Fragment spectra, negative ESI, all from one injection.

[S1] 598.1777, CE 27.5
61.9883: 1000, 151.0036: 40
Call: Formula only (level 4): ion C26H32NO15-; adduct uncertain.

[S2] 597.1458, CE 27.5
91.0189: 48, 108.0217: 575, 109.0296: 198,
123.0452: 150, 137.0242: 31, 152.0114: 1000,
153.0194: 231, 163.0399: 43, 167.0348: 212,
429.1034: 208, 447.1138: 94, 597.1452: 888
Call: The ion is C26H29O16-. Class: Tannins.
Annotated peaks: 597.1452: precursor | 447.1138: C18H23O13- | 429.1034: C18H21O12- | 167.0348: C8H7O4- | 163.0399: C9H7O3- | 153.0194: C7H5O4- | 152.0114: C7H4O4-• | 123.0452: C7H7O2- | 109.0296: C6H5O2- | 108.0217: C6H4O2-•

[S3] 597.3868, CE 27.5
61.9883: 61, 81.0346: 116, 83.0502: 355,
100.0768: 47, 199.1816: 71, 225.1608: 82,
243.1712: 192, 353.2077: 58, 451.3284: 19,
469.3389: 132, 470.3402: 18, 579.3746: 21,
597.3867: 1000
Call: The ion is C30H53N4O8-. Class: Fatty Acyls.
Annotated peaks: 597.3867: precursor | 469.3389: C24H45N4O5- | 353.2077: C18H29N2O5- | 243.1712: C12H23N2O3- | 225.1608: C12H21N2O2- | 199.1816: C11H23N2O- | 100.0768: C5H10NO- | 83.0502: C5H7O- | 81.0346: C5H5O-

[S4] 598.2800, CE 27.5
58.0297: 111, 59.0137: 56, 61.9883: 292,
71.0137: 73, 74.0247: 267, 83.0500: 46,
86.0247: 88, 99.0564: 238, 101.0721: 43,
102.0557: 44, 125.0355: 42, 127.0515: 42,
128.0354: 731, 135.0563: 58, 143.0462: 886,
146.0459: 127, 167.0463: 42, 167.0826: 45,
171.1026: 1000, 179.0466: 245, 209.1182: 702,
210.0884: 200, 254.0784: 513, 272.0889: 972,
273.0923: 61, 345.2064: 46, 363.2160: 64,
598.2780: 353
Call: The ion is C28H44N3O9S-. Class: Carboxylic acids and derivatives.
Annotated peaks: 598.2780: precursor | 363.2160: C25H31S- | 272.0889: C10H14N3O6- | 254.0784: C10H12N3O5- | 210.0884: C9H12N3O3- | 209.1182: C12H17O3- | 179.0466: C8H7N2O3- | 171.1026: C9H15O3- | 167.0826: C8H11N2O2- | 167.0463: C7H7N2O3- | 146.0459: C5H8NO4- | 143.0462: C5H7N2O3- | 135.0563: C7H7N2O- | 128.0354: C5H6NO3- | 127.0515: C5H7N2O2- | 125.0355: C5H5N2O2- | 102.0557: C4H8NO2- | 101.0721: C4H9N2O- | 99.0564: C4H7N2O- | 86.0247: C3H4NO2- | 83.0500: C5H7O- | 74.0247: C2H4NO2- | 71.0137: C3H3O2- | 59.0137: C2H3O2- | 58.0297: C2H4NO-

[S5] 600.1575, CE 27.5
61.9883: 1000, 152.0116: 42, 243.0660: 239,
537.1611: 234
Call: Level 4: C25H30NO16-.
Annotated peaks: 243.0660: C14H11O4-

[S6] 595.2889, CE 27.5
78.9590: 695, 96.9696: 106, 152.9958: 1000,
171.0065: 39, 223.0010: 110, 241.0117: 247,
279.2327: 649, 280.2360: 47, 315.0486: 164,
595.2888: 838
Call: lysophosphatidylinositol; LPI 18:2; C27H49O12P; [M-H]-. The chain is known only by its carbons and double bonds.
Annotated peaks: 595.2888: precursor | 315.0486: C9H16O10P- | 279.2327: C18H31O2- | 241.0117: C6H10O8P- | 223.0010: C6H8O7P- | 152.9958: C3H6O5P- | 96.9696: H2O4P- | 78.9590: O3P-

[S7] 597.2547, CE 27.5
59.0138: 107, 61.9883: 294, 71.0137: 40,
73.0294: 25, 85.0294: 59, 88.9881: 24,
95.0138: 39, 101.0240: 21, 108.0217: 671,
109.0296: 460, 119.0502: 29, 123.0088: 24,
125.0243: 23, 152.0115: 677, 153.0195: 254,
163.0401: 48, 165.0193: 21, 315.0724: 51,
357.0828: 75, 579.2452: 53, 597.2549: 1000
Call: The ion is best explained as C29H41O13-.
Annotated peaks: 597.2549: precursor | 579.2452: C29H39O12- | 357.0828: C15H17O10- | 315.0724: C13H15O9- | 163.0401: C9H7O3- | 153.0195: C7H5O4- | 152.0115: C7H4O4-• | 119.0502: C8H7O- | 109.0296: C6H5O2- | 108.0217: C6H4O2-• | 95.0138: C5H3O2- | 85.0294: C4H5O2- | 71.0137: C3H3O2- | 59.0138: C2H3O2-

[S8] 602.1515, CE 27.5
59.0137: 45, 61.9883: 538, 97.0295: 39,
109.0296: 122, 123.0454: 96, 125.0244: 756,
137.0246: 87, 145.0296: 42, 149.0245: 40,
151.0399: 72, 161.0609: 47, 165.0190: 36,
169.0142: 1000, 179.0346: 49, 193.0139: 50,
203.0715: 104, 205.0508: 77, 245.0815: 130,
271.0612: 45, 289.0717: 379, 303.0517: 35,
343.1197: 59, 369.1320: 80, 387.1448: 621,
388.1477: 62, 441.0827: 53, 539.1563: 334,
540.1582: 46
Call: Ion formula probably C28H28NO14-.
Annotated peaks: 441.0827: C22H17O10- | 387.1448: C21H23O7- | 343.1197: C19H19O6- | 289.0717: C15H13O6- | 271.0612: C15H11O5- | 245.0815: C14H13O4- | 205.0508: C11H9O4- | 203.0715: C12H11O3- | 193.0139: C9H5O5- | 179.0346: C9H7O4- | 169.0142: C7H5O5- | 161.0609: C10H9O2- | 151.0399: C8H7O3- | 149.0245: C8H5O3- | 145.0296: C9H5O2- | 137.0246: C7H5O3- | 125.0244: C6H5O3- | 123.0454: C7H7O2- | 109.0296: C6H5O2- | 59.0137: C2H3O2-

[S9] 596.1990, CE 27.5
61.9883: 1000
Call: Formula only (level 4): ion C27H34NO14-; adduct uncertain.

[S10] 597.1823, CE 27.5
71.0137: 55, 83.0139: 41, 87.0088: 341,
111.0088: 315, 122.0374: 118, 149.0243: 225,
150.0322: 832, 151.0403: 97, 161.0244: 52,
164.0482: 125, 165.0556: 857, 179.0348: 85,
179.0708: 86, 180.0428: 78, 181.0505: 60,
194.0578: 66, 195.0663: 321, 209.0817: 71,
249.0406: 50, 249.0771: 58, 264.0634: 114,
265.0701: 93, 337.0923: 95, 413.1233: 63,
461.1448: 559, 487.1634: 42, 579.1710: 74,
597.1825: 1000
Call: The ion is C27H33O15-.
Annotated peaks: 597.1825: precursor | 579.1710: C27H31O14- | 461.1448: C23H25O10- | 337.0923: C16H17O8- | 264.0634: C13H12O6-• | 249.0771: C13H13O5- | 249.0406: C12H9O6- | 209.0817: C11H13O4- | 195.0663: C10H11O4- | 181.0505: C9H9O4- | 179.0708: C10H11O3- | 179.0348: C9H7O4- | 165.0556: C9H9O3- | 164.0482: C9H8O3-• | 161.0244: C9H5O3- | 151.0403: C8H7O3- | 150.0322: C8H6O3-• | 149.0243: C8H5O3- | 122.0374: C7H6O2-• | 111.0088: C5H3O3- | 87.0088: C3H3O3- | 83.0139: C4H3O2- | 71.0137: C3H3O2-

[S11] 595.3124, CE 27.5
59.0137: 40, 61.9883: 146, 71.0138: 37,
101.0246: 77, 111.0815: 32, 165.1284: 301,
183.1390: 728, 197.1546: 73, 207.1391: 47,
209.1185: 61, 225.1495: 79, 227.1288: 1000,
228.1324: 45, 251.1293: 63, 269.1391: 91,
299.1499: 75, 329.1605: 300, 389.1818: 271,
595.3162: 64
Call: Ion formula probably C31H47O11-.
Annotated peaks: 595.3162: precursor | 389.1818: C18H29O9- | 329.1605: C16H25O7- | 299.1499: C15H23O6- | 269.1391: C14H21O5- | 251.1293: C14H19O4- | 227.1288: C12H19O4- | 225.1495: C13H21O3- | 209.1185: C12H17O3- | 207.1391: C13H19O2- | 197.1546: C12H21O2- | 183.1390: C11H19O2- | 165.1284: C11H17O- | 101.0246: C4H5O3- | 59.0137: C2H3O2-

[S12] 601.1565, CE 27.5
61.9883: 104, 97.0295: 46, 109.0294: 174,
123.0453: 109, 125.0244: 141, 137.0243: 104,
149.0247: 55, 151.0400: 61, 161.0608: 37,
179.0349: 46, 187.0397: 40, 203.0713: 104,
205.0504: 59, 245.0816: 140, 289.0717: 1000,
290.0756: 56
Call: The ion is C29H29O14-.
Annotated peaks: 289.0717: C15H13O6- | 245.0816: C14H13O4- | 205.0504: C11H9O4- | 203.0713: C12H11O3- | 187.0397: C11H7O3- | 179.0349: C9H7O4- | 151.0400: C8H7O3- | 149.0247: C8H5O3- | 137.0243: C7H5O3- | 125.0244: C6H5O3- | 123.0453: C7H7O2- | 109.0294: C6H5O2- | 97.0295: C5H5O2-

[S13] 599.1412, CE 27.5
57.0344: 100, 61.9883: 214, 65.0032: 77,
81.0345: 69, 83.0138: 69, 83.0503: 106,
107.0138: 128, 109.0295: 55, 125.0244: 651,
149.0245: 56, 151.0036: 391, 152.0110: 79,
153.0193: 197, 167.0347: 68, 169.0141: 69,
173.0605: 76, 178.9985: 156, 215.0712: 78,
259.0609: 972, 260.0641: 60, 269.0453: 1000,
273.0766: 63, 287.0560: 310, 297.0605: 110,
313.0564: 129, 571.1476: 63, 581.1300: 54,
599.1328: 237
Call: The ion is C29H27O14-.
Annotated peaks: 581.1300: C29H25O13- | 571.1476: C28H27O13- | 313.0564: C13H13O9- | 287.0560: C15H11O6- | 273.0766: C15H13O5- | 269.0453: C15H9O5- | 259.0609: C14H11O5- | 215.0712: C13H11O3- | 173.0605: C11H9O2- | 169.0141: C7H5O5- | 167.0347: C8H7O4- | 153.0193: C7H5O4- | 149.0245: C8H5O3- | 125.0244: C6H5O3- | 109.0295: C6H5O2- | 83.0503: C5H7O- | 83.0138: C4H3O2- | 81.0345: C5H5O- | 65.0032: C4HO- | 57.0344: C3H5O-

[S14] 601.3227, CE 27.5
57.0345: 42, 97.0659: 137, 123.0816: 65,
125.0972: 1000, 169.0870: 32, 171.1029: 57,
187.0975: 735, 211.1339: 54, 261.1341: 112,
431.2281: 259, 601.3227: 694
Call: The ion is C30H49O12-. Class: Glycerolipids.
Annotated peaks: 601.3227: precursor | 431.2281: C21H35O9- | 261.1341: C12H21O6- | 211.1339: C12H19O3- | 187.0975: C9H15O4- | 171.1029: C9H15O3- | 125.0972: C8H13O- | 123.0816: C8H11O- | 97.0659: C6H9O- | 57.0345: C3H5O-

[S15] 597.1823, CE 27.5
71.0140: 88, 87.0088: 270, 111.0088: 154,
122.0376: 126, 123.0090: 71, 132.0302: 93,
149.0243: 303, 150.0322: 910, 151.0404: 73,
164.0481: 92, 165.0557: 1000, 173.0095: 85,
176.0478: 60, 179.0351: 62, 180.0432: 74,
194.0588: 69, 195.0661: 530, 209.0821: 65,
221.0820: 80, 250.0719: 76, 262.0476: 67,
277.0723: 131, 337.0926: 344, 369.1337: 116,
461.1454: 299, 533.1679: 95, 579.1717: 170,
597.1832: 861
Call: The ion is C27H33O15-.
Annotated peaks: 597.1832: precursor | 579.1717: C27H31O14- | 533.1679: C26H29O12- | 461.1454: C23H25O10- | 369.1337: C21H21O6- | 337.0926: C16H17O8- | 277.0723: C14H13O6- | 221.0820: C12H13O4- | 209.0821: C11H13O4- | 195.0661: C10H11O4- | 179.0351: C9H7O4- | 173.0095: C6H5O6- | 165.0557: C9H9O3- | 151.0404: C8H7O3- | 150.0322: C8H6O3-• | 149.0243: C8H5O3- | 122.0376: C7H6O2-• | 111.0088: C5H3O3- | 87.0088: C3H3O3- | 71.0140: C3H3O2-

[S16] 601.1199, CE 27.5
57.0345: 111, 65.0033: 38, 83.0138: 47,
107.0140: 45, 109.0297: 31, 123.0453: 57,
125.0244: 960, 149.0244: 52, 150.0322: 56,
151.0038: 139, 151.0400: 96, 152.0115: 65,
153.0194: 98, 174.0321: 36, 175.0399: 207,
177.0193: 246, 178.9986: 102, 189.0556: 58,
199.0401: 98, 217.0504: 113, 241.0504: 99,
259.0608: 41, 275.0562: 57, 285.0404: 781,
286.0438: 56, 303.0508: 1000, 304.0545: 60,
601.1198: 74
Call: Ion C28H25O15-, likely [M-H]- of C28H26O15; structure open.
Possible structures for C28H26O15 [M-H]- (probability): CC1OC(OC2C(=O)c3c(O)cc(O)cc3OC2c2ccc(O)c(O)c2)C(O)C(OC(=O)c2cc(O)c(O)c(O)c2)C1O 0.15 | none of these 0.85
Annotated peaks: 601.1198: precursor | 303.0508: C15H11O7- | 285.0404: C15H9O6- | 275.0562: C14H11O6- | 259.0608: C14H11O5- | 241.0504: C14H9O4- | 217.0504: C12H9O4- | 199.0401: C12H7O3- | 189.0556: C11H9O3- | 177.0193: C9H5O4- | 175.0399: C10H7O3- | 153.0194: C7H5O4- | 151.0400: C8H7O3- | 149.0244: C8H5O3- | 125.0244: C6H5O3- | 123.0453: C7H7O2- | 83.0138: C4H3O2- | 57.0345: C3H5O-

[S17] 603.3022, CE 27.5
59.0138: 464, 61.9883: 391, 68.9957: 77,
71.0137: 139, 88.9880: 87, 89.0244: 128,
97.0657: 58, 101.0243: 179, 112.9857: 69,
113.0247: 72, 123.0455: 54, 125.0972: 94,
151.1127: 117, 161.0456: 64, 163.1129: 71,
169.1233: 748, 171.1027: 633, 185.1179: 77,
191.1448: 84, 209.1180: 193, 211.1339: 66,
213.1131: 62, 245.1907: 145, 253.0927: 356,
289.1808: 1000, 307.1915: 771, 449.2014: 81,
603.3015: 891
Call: The ion is C29H47O13-.
Annotated peaks: 603.3015: precursor | 307.1915: C18H27O4- | 289.1808: C18H25O3- | 253.0927: C9H17O8- | 245.1907: C17H25O- | 213.1131: C11H17O4- | 211.1339: C12H19O3- | 209.1180: C12H17O3- | 191.1448: C13H19O- | 185.1179: C10H17O3- | 171.1027: C9H15O3- | 169.1233: C10H17O2- | 163.1129: C11H15O- | 161.0456: C6H9O5- | 151.1127: C10H15O- | 125.0972: C8H13O- | 123.0455: C7H7O2- | 113.0247: C5H5O3- | 101.0243: C4H5O3- | 97.0657: C6H9O- | 89.0244: C3H5O3- | 88.9880: C2HO4- | 71.0137: C3H3O2- | 59.0138: C2H3O2-

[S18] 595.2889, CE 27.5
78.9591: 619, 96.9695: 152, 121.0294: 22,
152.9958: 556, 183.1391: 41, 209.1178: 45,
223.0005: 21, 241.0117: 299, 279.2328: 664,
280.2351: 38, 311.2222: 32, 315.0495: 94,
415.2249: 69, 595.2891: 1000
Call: Fragments are those of a lysophosphatidylinositol. Mass fits LPI 18:2, C27H49O12P, as [M-H]-.
Annotated peaks: 595.2891: precursor | 415.2249: C21H36O6P- | 315.0495: C9H16O10P- | 311.2222: C18H31O4- | 279.2328: C18H31O2- | 241.0117: C6H10O8P- | 209.1178: C12H17O3- | 183.1391: C11H19O2- | 152.9958: C3H6O5P- | 96.9695: H2O4P- | 78.9591: O3P-

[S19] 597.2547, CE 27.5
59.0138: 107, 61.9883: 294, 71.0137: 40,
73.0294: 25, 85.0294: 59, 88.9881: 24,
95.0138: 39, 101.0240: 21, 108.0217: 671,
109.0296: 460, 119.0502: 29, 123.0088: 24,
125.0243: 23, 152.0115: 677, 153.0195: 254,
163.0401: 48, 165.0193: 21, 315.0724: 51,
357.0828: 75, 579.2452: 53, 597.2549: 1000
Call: Level 4: C29H41O13-.
Annotated peaks: 597.2549: precursor | 579.2452: C29H39O12- | 357.0828: C15H17O10- | 315.0724: C13H15O9- | 163.0401: C9H7O3- | 153.0195: C7H5O4- | 152.0115: C7H4O4-• | 119.0502: C8H7O- | 109.0296: C6H5O2- | 108.0217: C6H4O2-• | 95.0138: C5H3O2- | 85.0294: C4H5O2- | 71.0137: C3H3O2- | 59.0138: C2H3O2-

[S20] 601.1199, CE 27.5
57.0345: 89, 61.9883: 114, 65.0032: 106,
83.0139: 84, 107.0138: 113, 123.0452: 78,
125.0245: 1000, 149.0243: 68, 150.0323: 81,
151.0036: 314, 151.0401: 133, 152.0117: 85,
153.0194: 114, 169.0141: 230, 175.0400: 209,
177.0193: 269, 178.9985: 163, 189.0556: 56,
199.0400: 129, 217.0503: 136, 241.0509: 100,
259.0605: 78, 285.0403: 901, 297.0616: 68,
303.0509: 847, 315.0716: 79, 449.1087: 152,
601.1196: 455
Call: The ion is C28H25O15-. Class: Flavonoids.
Annotated peaks: 601.1196: precursor | 449.1087: C21H21O11- | 315.0716: C13H15O9- | 303.0509: C15H11O7- | 297.0616: C13H13O8- | 285.0403: C15H9O6- | 241.0509: C14H9O4- | 217.0503: C12H9O4- | 199.0400: C12H7O3- | 189.0556: C11H9O3- | 177.0193: C9H5O4- | 175.0400: C10H7O3- | 169.0141: C7H5O5- | 153.0194: C7H5O4- | 151.0401: C8H7O3- | 149.0243: C8H5O3- | 125.0245: C6H5O3- | 123.0452: C7H7O2- | 83.0139: C4H3O2- | 65.0032: C4HO- | 57.0345: C3H5O-

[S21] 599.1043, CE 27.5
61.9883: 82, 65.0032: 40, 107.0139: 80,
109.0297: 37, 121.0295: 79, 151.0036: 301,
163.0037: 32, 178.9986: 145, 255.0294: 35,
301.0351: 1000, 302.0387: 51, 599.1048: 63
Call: 2''-O-Galloylquercitrin, C28H24O15, [M-H]-, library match (level 2). SMILES CC1OC(Oc2c(-c3ccc(O)c(O)c3)oc3cc(O)cc(O)c3c2=O)C(OC(=O)c2cc(O)c(O)c(O)c2)C(O)C1O A positional isomer or stereoisomer could give the same spectrum. Compound class: Flavonoids.
Annotated peaks: 599.1048: precursor | 301.0351: C15H9O7- | 121.0295: C7H5O2- | 109.0297: C6H5O2- | 65.0032: C4HO-

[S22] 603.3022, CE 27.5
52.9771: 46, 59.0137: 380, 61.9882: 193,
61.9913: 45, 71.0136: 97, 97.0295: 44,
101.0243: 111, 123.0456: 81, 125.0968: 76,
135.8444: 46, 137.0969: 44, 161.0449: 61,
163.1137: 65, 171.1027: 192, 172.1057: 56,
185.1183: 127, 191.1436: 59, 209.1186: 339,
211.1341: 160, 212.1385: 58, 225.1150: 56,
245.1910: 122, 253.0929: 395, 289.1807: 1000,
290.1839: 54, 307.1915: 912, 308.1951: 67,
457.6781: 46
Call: The ion is C29H47O13-.
Annotated peaks: 307.1915: C18H27O4- | 289.1807: C18H25O3- | 253.0929: C9H17O8- | 245.1910: C17H25O- | 211.1341: C12H19O3- | 209.1186: C12H17O3- | 191.1436: C13H19O- | 185.1183: C10H17O3- | 171.1027: C9H15O3- | 163.1137: C11H15O- | 161.0449: C6H9O5- | 137.0969: C9H13O- | 125.0968: C8H13O- | 123.0456: C7H7O2- | 101.0243: C4H5O3- | 97.0295: C5H5O2- | 71.0136: C3H3O2- | 59.0137: C2H3O2-

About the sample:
Source given for the study: Saraca dives
Instrument: Q Exactive
Dataset: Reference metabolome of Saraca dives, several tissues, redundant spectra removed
